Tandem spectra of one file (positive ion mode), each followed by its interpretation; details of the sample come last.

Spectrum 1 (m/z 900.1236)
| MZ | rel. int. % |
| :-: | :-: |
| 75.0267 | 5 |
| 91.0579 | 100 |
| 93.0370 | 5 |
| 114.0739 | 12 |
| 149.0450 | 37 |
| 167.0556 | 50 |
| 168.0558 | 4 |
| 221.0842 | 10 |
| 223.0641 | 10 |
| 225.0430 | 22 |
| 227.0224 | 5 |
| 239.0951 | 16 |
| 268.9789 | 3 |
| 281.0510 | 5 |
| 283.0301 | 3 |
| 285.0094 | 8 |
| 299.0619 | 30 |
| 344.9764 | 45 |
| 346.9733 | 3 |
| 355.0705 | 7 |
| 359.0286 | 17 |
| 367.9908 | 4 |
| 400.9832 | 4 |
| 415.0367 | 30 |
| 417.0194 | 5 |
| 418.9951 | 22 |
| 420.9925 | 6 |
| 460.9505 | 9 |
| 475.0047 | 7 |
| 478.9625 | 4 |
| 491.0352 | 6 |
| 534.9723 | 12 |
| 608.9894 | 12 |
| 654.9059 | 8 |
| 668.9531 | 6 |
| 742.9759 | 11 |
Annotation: Unassigned. RT = 11.2 min

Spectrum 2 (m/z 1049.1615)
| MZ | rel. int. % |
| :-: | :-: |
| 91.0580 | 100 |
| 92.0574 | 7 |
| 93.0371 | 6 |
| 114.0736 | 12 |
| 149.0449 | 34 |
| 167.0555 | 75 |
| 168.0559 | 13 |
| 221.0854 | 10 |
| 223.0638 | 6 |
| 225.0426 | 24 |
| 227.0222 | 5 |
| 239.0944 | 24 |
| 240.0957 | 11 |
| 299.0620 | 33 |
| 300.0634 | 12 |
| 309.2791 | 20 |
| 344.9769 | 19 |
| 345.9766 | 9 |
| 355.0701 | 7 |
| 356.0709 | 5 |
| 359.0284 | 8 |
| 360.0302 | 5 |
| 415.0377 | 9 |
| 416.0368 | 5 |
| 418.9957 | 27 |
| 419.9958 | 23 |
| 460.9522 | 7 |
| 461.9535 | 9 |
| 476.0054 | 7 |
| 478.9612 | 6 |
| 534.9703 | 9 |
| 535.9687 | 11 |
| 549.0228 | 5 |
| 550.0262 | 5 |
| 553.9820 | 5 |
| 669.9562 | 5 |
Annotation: No confident match or formula. RT = 11.8 min

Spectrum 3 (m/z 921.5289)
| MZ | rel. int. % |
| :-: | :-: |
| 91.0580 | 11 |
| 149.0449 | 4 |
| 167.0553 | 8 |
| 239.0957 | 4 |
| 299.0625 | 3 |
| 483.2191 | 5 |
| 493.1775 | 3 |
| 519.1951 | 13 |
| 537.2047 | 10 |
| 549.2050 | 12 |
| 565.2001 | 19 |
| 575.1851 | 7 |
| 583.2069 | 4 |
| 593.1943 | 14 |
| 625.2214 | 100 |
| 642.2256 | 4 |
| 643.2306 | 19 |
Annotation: Not annotated. RT = 11.8 min

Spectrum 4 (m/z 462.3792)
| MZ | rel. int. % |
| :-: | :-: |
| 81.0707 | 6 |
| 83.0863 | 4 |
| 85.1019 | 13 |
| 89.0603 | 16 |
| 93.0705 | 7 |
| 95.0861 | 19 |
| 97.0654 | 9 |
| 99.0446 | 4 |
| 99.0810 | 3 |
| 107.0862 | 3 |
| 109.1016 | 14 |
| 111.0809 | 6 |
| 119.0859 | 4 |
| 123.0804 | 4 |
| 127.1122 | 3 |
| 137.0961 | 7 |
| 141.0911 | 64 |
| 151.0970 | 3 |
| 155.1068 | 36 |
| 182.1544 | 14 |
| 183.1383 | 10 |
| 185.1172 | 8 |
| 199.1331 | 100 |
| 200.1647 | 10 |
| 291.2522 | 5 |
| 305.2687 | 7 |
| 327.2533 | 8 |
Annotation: Composition C25H52NO6+; not identified further. This ion alone may not settle the call. RT = 11.3 min.
Peaks:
  81.0707 C6H9+
  83.0863 C6H11+
  85.1019 C6H13+
  93.0705 C7H9+
  95.0861 C7H11+
  97.0654 C6H9O+
  109.1016 C8H13+
  111.0809 C7H11O+
  123.0804 C8H11O+
  137.0961 C9H13O+
  141.0911 C8H13O2+
  155.1068 C9H15O2+
  182.1544 C11H20NO+
  183.1383 C11H19O2+
  185.1172 C10H17O3+
  199.1331 C11H19O3+
  200.1647 C11H22NO2+
  305.2687 C17H37O4+ loss of C8H15NO2

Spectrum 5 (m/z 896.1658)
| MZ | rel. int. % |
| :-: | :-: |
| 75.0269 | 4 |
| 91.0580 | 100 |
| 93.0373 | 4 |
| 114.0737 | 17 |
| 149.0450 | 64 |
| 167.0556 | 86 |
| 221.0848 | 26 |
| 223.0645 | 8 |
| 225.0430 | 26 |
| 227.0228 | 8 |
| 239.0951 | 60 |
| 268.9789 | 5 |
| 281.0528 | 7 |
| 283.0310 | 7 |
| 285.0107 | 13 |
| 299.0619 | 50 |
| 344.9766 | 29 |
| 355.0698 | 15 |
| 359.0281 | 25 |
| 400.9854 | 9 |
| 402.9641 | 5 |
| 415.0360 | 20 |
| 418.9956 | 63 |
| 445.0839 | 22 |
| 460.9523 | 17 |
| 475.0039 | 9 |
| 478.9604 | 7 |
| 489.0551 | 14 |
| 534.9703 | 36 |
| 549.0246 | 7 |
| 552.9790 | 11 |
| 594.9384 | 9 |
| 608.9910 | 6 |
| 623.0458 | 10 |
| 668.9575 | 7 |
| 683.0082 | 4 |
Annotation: No annotation. RT = 11.3 min

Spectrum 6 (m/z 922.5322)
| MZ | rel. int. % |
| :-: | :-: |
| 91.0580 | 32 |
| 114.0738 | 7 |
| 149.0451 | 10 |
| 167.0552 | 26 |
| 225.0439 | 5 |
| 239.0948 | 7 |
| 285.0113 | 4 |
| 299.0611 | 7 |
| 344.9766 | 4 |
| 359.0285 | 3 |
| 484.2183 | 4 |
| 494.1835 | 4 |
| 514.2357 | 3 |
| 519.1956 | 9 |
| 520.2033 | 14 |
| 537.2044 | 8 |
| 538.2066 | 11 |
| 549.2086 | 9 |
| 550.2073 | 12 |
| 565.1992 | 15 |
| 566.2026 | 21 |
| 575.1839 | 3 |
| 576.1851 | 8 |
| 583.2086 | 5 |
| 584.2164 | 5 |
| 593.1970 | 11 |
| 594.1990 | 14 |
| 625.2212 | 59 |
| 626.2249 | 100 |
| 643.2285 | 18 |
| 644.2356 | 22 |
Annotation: No annotation. RT = 11.8 min

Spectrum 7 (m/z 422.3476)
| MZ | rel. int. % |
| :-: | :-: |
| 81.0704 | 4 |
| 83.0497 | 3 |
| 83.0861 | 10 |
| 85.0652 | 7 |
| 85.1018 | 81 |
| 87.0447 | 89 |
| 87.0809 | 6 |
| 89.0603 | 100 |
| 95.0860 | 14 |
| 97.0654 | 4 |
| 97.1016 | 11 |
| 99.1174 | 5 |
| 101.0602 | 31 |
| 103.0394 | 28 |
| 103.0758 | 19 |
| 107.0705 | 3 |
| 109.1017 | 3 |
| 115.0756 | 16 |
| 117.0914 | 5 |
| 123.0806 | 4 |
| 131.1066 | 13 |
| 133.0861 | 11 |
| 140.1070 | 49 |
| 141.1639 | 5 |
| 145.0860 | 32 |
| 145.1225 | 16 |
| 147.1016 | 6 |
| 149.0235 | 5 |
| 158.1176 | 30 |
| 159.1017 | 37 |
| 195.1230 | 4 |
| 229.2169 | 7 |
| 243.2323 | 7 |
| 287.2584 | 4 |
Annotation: Composition C22H48NO6+; not identified further. RT = 11.2 min.
Peaks:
  81.0704 C6H9+
  83.0861 C6H11+
  85.0652 C5H9O+
  85.1018 C6H13+
  87.0447 C4H7O2+
  87.0809 C5H11O+
  95.0860 C7H11+
  97.1016 C7H13+
  99.1174 C7H15+
  101.0602 C5H9O2+
  103.0394 C4H7O3+
  103.0758 C5H11O2+
  115.0756 C6H11O2+
  117.0914 C6H13O2+
  131.1066 C7H15O2+
  141.1639 C10H21+
  145.0860 C7H13O3+
  145.1225 C8H17O2+
  147.1016 C7H15O3+
  158.1176 C8H16NO2+
  159.1017 C8H15O3+
  229.2169 C14H29O2+ loss of C8H19NO4
  243.2323 C15H31O2+ loss of C7H17NO4

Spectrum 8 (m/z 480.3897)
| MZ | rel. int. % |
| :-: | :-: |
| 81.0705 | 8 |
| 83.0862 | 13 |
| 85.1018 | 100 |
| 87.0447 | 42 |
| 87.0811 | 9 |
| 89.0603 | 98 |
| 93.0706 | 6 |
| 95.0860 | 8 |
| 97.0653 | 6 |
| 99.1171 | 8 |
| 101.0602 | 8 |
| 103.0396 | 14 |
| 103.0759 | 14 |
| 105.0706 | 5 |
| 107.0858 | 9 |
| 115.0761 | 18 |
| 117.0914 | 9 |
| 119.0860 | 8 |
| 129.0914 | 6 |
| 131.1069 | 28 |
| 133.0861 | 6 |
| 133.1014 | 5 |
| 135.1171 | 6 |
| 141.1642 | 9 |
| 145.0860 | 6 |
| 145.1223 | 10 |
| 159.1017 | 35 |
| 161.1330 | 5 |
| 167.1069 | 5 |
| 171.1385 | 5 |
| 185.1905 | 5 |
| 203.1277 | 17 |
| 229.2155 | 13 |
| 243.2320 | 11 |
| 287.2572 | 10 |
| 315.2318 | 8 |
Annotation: Likely formula C25H50O7 ([M+NH4]+, ion C25H54NO7+). Likely class: Organooxygen compounds. RT = 11.3 min.
Peaks:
  81.0705 C6H9+
  83.0862 C6H11+
  85.1018 C6H13+
  87.0447 C4H7O2+
  87.0811 C5H11O+
  93.0706 C7H9+
  95.0860 C7H11+
  97.0653 C6H9O+
  99.1171 C7H15+
  101.0602 C5H9O2+
  103.0396 C4H7O3+
  103.0759 C5H11O2+
  105.0706 C8H9+
  107.0858 C8H11+
  115.0761 C6H11O2+
  117.0914 C6H13O2+
  119.0860 C9H11+
  129.0914 C7H13O2+
  131.1069 C7H15O2+
  133.1014 C10H13+
  135.1171 C10H15+
  141.1642 C10H21+
  145.0860 C7H13O3+
  145.1223 C8H17O2+
  159.1017 C8H15O3+
  161.1330 C12H17+
  167.1069 C10H15O2+
  171.1385 C10H19O2+
  185.1905 C12H25O+
  203.1277 C10H19O4+
  243.2320 C15H31O2+
Possible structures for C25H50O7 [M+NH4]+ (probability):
  C=CCOCCOCCOCCOCCOCCOCCOCCCCCCCCCC (12%)
  not listed (88%)

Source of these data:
Source given for the study: environmental samples
Mass spectrometer: Q Exactive
Preparation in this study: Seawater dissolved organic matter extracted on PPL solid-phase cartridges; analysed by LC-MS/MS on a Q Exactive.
Extract: PPL solid phase extraction
Material: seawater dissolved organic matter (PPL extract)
Setting: coastal survey (SMART)
Dataset: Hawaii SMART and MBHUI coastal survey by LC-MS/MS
